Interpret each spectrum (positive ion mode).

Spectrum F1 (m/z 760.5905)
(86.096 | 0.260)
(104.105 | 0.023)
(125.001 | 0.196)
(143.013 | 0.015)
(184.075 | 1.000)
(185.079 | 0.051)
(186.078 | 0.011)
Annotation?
Likely formula C42H82NO8P ([M+H]+, ion C42H83NO8P+). Confidence 0.95. Retention 208 s.
Fragment ions: 86.096 = C5H12N+

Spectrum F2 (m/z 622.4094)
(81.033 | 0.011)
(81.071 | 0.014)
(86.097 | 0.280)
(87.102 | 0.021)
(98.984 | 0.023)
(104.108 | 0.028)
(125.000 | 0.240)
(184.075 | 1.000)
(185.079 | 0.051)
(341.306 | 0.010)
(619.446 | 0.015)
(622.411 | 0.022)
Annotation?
Likely formula C31H61NO9P ([M]+, ion C31H61NO9P+). Confidence 0.96. Retention 206 s.
Fragment ions: 622.411 = C31H61NO9P+ precursor | 86.097 = C5H12N+

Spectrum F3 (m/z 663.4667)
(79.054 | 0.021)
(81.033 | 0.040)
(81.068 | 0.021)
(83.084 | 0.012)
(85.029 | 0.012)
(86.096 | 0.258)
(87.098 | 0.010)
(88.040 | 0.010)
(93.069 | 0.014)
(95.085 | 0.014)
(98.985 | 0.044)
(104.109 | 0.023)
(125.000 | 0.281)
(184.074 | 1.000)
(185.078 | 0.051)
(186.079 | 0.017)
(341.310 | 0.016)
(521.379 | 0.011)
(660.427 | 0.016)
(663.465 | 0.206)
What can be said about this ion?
Not annotated. Retention 211 s.

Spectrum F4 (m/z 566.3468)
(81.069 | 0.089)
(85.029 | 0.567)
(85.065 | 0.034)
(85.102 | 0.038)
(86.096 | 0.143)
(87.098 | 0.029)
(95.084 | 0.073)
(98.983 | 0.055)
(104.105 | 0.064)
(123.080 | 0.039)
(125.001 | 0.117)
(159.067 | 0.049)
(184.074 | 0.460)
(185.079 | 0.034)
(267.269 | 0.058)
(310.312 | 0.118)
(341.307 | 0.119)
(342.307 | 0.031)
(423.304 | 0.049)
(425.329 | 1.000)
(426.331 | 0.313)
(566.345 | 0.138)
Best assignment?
The ion is C27H53NO9P+. Confidence 0.95. Retention 202 s.
Fragment ions: 566.345 = C27H53NO9P+ precursor | 425.329 = C25H45O5+ (C2H8NO4P lost) | 423.304 = C25H44O3P+ (C2H9NO6 lost) | 341.307 = C21H41O3+ | 310.312 = C20H40NO+ | 267.269 = C18H35O+ | 98.983 = H4O4P+ | 86.096 = C5H12N+ | 85.029 = C4H5O2+ | 81.069 = C6H9+

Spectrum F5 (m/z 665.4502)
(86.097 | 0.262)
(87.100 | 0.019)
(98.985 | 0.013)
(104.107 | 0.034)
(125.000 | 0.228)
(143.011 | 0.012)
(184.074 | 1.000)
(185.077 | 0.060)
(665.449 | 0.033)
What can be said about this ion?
The ion is C33H66N2O9P+. Confidence 0.97. Retention 197 s.
Fragment ions: 665.449 = C33H66N2O9P+ precursor | 86.097 = C5H12N+

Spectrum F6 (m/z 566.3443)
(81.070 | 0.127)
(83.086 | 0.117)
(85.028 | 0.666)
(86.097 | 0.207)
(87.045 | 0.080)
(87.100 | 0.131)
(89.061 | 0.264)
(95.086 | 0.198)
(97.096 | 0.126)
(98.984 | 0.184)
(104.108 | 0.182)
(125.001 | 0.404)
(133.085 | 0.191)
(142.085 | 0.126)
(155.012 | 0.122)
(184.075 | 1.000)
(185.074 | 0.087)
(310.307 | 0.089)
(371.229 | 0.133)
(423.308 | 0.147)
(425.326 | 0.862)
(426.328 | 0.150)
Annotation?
The ion is C27H53NO9P+. Likely class: Glycerophospholipids. Confidence 0.95. Retention 210 s.
Fragment ions: 425.326 = C25H45O5+ (C2H8NO4P lost) | 423.308 = C25H43O5+ (C2H10NO4P lost) | 142.085 = C7H12NO2+ | 133.085 = C6H13O3+ | 104.108 = C5H14NO+ | 98.984 = H4O4P+ | 95.086 = C7H11+ | 89.061 = C4H9O2+ | 87.045 = C4H7O2+ | 86.097 = C5H12N+ | 85.028 = C4H5O2+ | 83.086 = C6H11+ | 81.070 = C6H9+

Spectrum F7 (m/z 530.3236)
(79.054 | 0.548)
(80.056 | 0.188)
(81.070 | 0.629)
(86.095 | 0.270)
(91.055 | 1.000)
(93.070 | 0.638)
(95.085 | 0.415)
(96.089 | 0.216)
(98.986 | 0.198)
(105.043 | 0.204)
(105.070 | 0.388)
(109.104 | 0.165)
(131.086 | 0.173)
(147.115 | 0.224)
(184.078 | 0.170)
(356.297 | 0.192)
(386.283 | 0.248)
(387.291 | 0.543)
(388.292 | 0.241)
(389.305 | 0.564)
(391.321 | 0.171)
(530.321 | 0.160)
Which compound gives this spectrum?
The ion is C27H49NO7P+. Confidence 0.99. Retention 188 s.
Fragment ions: 530.321 = C27H49NO7P+ precursor | 391.321 = C25H43O3+ (C2H6NO4P lost) | 389.305 = C25H41O3+ (C2H8NO4P lost) | 387.291 = C25H39O3+ (C2H10NO4P lost) | 386.283 = C21H41NO3P+ (C6H8O4 lost) | 356.297 = C24H38NO+ (C3H11O6P lost) | 131.086 = C10H11+ | 105.070 = C8H9+ | 95.085 = C7H11+ | 93.070 = C7H9+ | 91.055 = C7H7+ | 86.095 = C5H12N+ | 81.070 = C6H9+ | 79.054 = C6H7+

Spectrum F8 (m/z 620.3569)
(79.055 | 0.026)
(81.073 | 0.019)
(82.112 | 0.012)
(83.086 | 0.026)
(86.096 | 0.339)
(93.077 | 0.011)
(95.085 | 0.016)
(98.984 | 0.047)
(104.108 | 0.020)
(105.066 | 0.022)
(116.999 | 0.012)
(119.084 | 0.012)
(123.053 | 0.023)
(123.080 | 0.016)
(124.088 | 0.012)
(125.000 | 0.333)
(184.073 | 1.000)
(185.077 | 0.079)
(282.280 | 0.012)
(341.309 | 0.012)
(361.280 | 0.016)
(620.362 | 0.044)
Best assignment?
Unknown. Retention 177 s.

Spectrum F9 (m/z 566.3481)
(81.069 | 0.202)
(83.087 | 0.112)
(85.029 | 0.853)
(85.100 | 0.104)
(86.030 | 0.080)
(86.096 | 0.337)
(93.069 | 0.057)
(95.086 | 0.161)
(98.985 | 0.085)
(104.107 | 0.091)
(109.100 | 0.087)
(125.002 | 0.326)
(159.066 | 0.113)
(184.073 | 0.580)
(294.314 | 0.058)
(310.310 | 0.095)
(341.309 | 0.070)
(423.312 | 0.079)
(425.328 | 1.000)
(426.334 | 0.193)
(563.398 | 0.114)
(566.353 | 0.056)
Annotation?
The ion is C27H53NO9P+. Likely class: Glycerophospholipids. Confidence 0.95. Retention 200 s.
Fragment ions: 425.328 = C25H45O5+ (C2H8NO4P lost) | 423.312 = C25H43O5+ (C2H10NO4P lost) | 310.310 = C20H40NO+ | 294.314 = C20H40N+ | 159.066 = C7H11O4+ | 109.100 = C8H13+ | 104.107 = C5H14NO+ | 98.985 = H4O4P+ | 95.086 = C7H11+ | 93.069 = C7H9+ | 86.096 = C5H12N+ | 85.100 = C6H13+ | 85.029 = C4H5O2+ | 83.087 = C6H11+ | 81.069 = C6H9+

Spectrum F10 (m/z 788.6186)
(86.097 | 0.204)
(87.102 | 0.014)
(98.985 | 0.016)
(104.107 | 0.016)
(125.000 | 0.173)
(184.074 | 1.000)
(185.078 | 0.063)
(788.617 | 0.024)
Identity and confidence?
Fragments are those of a phosphatidylcholine. Mass fits PC 36:1, C44H86NO8P, as [M+H]+. Retention 204 s.
Fragment ions: 788.617 = C44H87NO8P+ precursor | 86.097 = C5H12N+

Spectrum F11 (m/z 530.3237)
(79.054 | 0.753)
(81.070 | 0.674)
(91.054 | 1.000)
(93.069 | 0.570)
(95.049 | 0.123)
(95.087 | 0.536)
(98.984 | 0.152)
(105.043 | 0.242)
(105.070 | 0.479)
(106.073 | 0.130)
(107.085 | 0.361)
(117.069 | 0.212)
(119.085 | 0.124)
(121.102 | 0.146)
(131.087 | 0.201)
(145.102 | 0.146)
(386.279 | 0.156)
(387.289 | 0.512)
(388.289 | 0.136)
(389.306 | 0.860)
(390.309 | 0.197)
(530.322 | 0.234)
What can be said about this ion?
The ion is C27H49NO7P+. Likely class: Glycerophospholipids. Confidence 0.99. Retention 184 s.
Fragment ions: 530.322 = C27H49NO7P+ precursor | 389.306 = C25H41O3+ (C2H8NO4P lost) | 387.289 = C25H39O3+ (C2H10NO4P lost) | 386.279 = C21H41NO3P+ (C6H8O4 lost) | 145.102 = C11H13+ | 131.087 = C10H11+ | 121.102 = C9H13+ | 119.085 = C9H11+ | 117.069 = C9H9+ | 107.085 = C8H11+ | 105.070 = C8H9+ | 98.984 = H4O4P+ | 95.087 = C7H11+ | 95.049 = C6H7O+ | 93.069 = C7H9+ | 91.054 = C7H7+ | 81.070 = C6H9+ | 79.054 = C6H7+

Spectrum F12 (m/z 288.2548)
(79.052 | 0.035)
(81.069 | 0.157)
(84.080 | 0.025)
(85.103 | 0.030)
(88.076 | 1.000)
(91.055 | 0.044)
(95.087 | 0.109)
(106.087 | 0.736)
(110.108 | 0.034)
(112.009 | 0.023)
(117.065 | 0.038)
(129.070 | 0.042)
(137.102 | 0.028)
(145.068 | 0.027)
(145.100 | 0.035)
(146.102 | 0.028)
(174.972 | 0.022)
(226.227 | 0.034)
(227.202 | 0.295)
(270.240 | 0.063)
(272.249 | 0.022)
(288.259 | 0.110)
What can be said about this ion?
Level 3: C16H33NO3 | [M+H]+ | Lauryl diethanolamide or isomer | CCCCCCCCCCCC(=O)N(CCO)CCO Chain isomers are possible. Retention 169 s.
Fragment ions: 227.202 = C14H27O2+ (C2H7NO lost) | 106.087 = C4H12NO2+ (C12H22O lost) | 95.087 = C7H11+ (C9H23NO3 lost) | 88.076 = C4H10NO+ | 81.069 = C6H9+

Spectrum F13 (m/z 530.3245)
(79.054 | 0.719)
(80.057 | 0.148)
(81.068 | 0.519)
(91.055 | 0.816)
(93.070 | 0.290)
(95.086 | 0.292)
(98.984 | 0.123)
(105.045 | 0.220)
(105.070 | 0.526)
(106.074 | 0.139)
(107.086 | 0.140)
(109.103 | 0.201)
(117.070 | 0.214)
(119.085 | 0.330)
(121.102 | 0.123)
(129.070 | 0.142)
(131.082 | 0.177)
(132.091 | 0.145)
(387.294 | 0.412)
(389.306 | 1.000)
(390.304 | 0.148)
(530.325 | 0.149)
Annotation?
Lipid: LPE 22:4 (C27H48NO7P, [M+H]+). Double-bond position and branching are not determined. Retention 185 s.
Fragment ions: 530.325 = C27H49NO7P+ precursor | 389.306 = C25H41O3+ (C2H8NO4P lost) | 129.070 = C10H9+ | 121.102 = C9H13+ | 119.085 = C9H11+ | 117.070 = C9H9+ | 109.103 = C8H13+ | 107.086 = C8H11+ | 105.070 = C8H9+ | 98.984 = H4O4P+ | 95.086 = C7H11+ | 93.070 = C7H9+ | 91.055 = C7H7+ | 81.068 = C6H9+ | 79.054 = C6H7+

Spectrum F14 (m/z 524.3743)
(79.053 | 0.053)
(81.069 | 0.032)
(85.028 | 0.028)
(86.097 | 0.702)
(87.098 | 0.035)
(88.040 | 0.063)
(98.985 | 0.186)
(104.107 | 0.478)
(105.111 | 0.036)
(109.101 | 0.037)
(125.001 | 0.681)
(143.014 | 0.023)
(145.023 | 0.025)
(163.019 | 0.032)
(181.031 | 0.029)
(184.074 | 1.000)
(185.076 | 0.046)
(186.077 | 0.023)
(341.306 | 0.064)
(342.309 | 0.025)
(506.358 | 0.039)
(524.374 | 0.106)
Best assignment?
The ion is C26H55NO7P+. Confidence 1.00. Retention 208 s.
Fragment ions: 524.374 = C26H55NO7P+ precursor | 341.306 = C21H41O3+ (C5H14NO4P lost) | 104.107 = C5H14NO+ | 98.985 = H4O4P+ | 88.040 = C3H6NO2+ | 86.097 = C5H12N+

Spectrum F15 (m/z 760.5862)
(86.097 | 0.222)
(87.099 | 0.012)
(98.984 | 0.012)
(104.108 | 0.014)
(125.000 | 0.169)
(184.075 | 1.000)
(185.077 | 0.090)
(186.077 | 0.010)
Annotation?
Lipid: PC 34:1 (C42H82NO8P, [M+H]+). Retention 211 s.
Fragment ions: 86.097 = C5H12N+

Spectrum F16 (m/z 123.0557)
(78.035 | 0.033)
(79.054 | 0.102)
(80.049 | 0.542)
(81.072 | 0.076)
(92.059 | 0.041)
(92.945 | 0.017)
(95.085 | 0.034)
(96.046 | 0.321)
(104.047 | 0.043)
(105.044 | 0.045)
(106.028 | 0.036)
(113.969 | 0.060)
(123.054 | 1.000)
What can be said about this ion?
Formula C6H6N2O, ion [M+H]+. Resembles Nicotinamide (N=C(O)c1cccnc1) but not peak for peak; possibly an isomer. The spectrum does not separate it from Isonicotinamide (NC(=O)c1ccncc1). Retention 162 s.
Fragment ions: 123.054 = C6H7N2O+ precursor | 106.028 = C6H4NO+ (NH3 lost) | 96.046 = C5H6NO+ (HCN lost) | 80.049 = C5H6N+ (HNCO lost) | 78.035 = C5H4N+ (CH3NO lost)

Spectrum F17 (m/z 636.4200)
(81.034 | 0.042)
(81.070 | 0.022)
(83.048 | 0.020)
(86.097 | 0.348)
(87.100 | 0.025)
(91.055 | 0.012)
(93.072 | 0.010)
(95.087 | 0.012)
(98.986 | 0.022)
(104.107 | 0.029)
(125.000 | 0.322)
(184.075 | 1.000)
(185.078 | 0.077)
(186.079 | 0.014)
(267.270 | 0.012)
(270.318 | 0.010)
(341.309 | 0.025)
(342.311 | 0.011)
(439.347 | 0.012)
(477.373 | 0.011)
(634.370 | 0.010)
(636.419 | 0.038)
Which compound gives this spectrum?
The ion is C32H63NO9P+. Confidence 0.99. Retention 202 s.
Fragment ions: 636.419 = C32H63NO9P+ precursor | 86.097 = C5H12N+ | 81.034 = C5H5O+

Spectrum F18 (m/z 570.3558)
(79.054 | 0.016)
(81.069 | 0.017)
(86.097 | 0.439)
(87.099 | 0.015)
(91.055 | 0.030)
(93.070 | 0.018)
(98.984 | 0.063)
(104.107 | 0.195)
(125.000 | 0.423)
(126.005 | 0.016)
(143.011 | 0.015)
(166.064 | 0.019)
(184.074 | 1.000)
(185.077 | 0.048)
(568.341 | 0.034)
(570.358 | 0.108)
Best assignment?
lysophosphatidylcholine; LPC 22:5; C30H52NO7P; [M+H]+. Retention 179 s.
Fragment ions: 570.358 = C30H53NO7P+ precursor | 104.107 = C5H14NO+ | 98.984 = H4O4P+ | 86.097 = C5H12N+

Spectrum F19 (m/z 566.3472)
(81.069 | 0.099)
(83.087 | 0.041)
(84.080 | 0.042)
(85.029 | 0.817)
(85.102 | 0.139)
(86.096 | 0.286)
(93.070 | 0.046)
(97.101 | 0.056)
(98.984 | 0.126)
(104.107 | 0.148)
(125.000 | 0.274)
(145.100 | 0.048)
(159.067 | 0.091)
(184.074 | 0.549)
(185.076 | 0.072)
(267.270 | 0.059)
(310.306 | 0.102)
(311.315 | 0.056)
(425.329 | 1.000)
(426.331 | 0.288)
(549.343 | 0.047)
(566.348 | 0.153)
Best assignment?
The ion is C27H53NO9P+. Likely class: Glycerophospholipids. Confidence 0.95. Retention 203 s.
Fragment ions: 566.348 = C27H53NO9P+ precursor | 425.329 = C25H45O5+ (C2H8NO4P lost) | 267.270 = C18H35O+ | 145.100 = C11H13+ | 104.107 = C5H14NO+ | 98.984 = H4O4P+ | 97.101 = C7H13+ | 93.070 = C7H9+ | 86.096 = C5H12N+ | 85.102 = C6H13+ | 85.029 = C4H5O2+ | 84.080 = C5H10N+ | 83.087 = C6H11+ | 81.069 = C6H9+

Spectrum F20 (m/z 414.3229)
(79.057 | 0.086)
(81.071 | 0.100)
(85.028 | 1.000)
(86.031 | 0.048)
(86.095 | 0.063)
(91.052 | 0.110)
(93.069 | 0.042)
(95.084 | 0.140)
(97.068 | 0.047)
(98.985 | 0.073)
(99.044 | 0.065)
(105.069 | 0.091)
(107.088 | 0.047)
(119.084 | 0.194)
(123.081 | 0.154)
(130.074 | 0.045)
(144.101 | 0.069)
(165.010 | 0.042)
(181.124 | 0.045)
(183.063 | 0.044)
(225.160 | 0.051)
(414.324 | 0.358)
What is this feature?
CAR 16:1;O, C23H43NO5, [M+H]+; acylcarnitine by its class-specific fragments. Retention 163 s.
Fragment ions: 414.324 = C23H44NO5+ precursor | 181.124 = C11H17O2+ | 144.101 = C7H14NO2+ | 123.081 = C8H11O+ | 119.084 = C9H11+ | 105.069 = C8H9+ | 99.044 = C5H7O2+ | 93.069 = C7H9+ | 86.095 = C5H12N+ | 85.028 = C4H5O2+ | 81.071 = C6H9+

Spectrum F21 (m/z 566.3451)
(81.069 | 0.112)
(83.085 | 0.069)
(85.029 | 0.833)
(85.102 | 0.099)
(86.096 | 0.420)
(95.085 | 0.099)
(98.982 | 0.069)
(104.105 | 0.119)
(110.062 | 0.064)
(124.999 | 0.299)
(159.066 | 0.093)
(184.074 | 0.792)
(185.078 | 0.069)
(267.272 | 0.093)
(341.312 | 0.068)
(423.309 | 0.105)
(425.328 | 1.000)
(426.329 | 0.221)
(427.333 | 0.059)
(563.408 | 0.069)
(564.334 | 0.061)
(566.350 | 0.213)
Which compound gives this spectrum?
The ion is C27H53NO9P+. Confidence 0.95. Retention 199 s.
Fragment ions: 566.350 = C27H53NO9P+ precursor | 425.328 = C25H45O5+ (C2H8NO4P lost) | 423.309 = C25H43O5+ (C2H10NO4P lost) | 159.066 = C7H11O4+ | 95.085 = C7H11+ | 86.096 = C5H12N+ | 85.102 = C6H13+ | 85.029 = C4H5O2+ | 83.085 = C6H11+ | 81.069 = C6H9+

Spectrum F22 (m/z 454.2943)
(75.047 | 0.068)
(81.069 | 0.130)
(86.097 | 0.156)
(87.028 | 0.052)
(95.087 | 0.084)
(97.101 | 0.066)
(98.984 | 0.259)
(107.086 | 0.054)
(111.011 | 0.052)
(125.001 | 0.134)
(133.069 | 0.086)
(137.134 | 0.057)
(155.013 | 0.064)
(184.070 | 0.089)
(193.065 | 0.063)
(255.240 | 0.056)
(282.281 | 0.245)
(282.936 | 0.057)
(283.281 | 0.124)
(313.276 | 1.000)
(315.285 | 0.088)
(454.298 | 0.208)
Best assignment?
The ion is C21H45NO7P+. Likely class: Glycerophospholipids. Confidence 0.96. Retention 180 s.
Fragment ions: 454.298 = C21H45NO7P+ precursor | 313.276 = C19H37O3+ (C2H8NO4P lost) | 282.281 = C18H36NO+ (C3H9O6P lost) | 137.134 = C10H17+ | 107.086 = C8H11+ | 98.984 = H4O4P+ | 97.101 = C7H13+ | 95.087 = C7H11+ | 86.097 = C5H12N+ | 81.069 = C6H9+

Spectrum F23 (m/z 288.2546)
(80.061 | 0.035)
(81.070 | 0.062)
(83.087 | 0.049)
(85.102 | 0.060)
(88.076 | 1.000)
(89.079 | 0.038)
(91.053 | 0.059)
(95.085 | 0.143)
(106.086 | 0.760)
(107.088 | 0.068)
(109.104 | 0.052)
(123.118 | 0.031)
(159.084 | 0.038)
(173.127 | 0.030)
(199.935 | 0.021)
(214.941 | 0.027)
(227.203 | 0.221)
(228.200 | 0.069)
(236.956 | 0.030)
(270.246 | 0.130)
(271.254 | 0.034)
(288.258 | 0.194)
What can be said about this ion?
Level 3: C16H33NO3 | [M+H]+ | Lauryl diethanolamide or isomer | CCCCCCCCCCCC(=O)N(CCO)CCO Chain, branch and double-bond positions are not determined. Retention 167 s.
Fragment ions: 106.086 = C4H12NO2+ (C12H22O lost) | 95.085 = C7H11+ (C9H23NO3 lost) | 88.076 = C4H10NO+ | 85.102 = C6H13+ | 83.087 = C6H11+ | 81.070 = C6H9+

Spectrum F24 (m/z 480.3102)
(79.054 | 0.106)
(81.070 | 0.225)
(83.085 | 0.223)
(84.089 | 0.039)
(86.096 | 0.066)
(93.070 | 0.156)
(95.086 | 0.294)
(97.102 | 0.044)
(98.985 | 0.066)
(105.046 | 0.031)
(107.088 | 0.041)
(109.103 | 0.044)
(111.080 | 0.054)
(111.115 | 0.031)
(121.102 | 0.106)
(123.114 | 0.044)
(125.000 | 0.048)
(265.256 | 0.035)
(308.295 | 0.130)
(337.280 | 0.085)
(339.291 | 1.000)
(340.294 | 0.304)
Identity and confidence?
[M+H]+ of LPE 18:1, C23H46NO7P (rule-based lipid annotation). Retention 179 s.
Fragment ions: 339.291 = C21H39O3+ (C2H8NO4P lost) | 308.295 = C20H38NO+ (C3H9O6P lost) | 121.102 = C9H13+ | 111.080 = C7H11O+ | 109.103 = C8H13+ | 98.985 = H4O4P+ | 97.102 = C7H13+ | 95.086 = C7H11+ | 93.070 = C7H9+ | 83.085 = C6H11+ | 81.070 = C6H9+ | 79.054 = C6H7+

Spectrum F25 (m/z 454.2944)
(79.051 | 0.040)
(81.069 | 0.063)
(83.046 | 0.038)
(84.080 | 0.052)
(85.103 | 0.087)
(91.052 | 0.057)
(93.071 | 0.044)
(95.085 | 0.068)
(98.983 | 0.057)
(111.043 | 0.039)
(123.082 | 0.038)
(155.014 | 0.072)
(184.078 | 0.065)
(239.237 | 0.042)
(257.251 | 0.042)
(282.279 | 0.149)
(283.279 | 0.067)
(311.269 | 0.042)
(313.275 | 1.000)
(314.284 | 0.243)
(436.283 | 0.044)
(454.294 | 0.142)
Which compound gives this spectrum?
The ion is C21H45NO7P+. Confidence 1.00. Retention 176 s.
Fragment ions: 454.294 = C21H45NO7P+ precursor | 436.283 = C21H43NO6P+ (H2O lost) | 313.275 = C19H37O3+ (C2H8NO4P lost) | 282.279 = C18H36NO+ (C3H9O6P lost) | 239.237 = C16H31O+ | 98.983 = H4O4P+ | 95.085 = C7H11+ | 93.071 = C7H9+ | 85.103 = C6H13+ | 84.080 = C5H10N+ | 81.069 = C6H9+

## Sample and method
Source: Mus musculus
MS platform: maXis
Material: heart tissue
Health: uninfected control
Data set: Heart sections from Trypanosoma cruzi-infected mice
